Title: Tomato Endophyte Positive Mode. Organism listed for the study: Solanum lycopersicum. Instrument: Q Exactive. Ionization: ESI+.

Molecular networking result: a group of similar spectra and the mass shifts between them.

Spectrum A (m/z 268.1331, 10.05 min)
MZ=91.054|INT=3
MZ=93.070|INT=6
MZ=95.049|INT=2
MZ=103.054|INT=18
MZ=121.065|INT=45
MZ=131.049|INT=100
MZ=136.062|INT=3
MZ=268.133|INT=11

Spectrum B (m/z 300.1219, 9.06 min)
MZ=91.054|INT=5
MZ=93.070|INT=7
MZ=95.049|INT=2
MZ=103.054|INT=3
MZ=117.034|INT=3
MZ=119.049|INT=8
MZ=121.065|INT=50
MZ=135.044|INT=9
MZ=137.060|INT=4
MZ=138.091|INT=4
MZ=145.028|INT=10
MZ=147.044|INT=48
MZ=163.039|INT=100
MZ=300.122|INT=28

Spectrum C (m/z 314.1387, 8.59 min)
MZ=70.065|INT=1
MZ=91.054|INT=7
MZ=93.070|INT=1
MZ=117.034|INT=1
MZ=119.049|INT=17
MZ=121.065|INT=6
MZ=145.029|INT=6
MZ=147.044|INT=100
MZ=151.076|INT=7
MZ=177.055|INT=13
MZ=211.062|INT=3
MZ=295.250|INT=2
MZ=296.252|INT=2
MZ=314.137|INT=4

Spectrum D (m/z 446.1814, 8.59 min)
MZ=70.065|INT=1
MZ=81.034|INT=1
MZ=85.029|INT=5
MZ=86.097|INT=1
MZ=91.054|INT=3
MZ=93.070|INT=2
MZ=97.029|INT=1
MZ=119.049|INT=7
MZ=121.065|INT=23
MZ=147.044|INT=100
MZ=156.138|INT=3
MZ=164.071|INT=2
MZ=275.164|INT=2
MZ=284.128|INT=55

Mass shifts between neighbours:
B - A: 31.989 (+O2)
C - B: 14.017 (+CH2)
D - C: 132.043 (+C5H8O4)

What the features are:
B: Characteristic ions: 163.039 caffeoyl acylium, 91.054 benzyl/tropylium. Level 3: C17H17NO4 | [M+H]+ | n-trans-caffeoyltyramine or isomer | O=C(C=Cc1ccc(O)c(O)c1)NCCc1ccc(O)cc1. Belongs to Phenylpropanoids and polyketides > Cinnamic acids and derivatives.
A: The ion is C17H18NO2+. Likely class: Cinnamic acids and derivatives.
C: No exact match. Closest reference: N-trans-Feruloyloctopamine, COc1cc(C=CC(=O)NCC(O)c2ccc(O)cc2)ccc1O ([M+H-H2O]+ 312.1230), shifted by +2.0157 (+H2). Ion formula C18H20NO4+. Likely change: two more hydrogens (a reduced form). Treat the relationship as a lead only.
D: The ion is C23H28NO8+. Likely class: Organooxygen compounds.
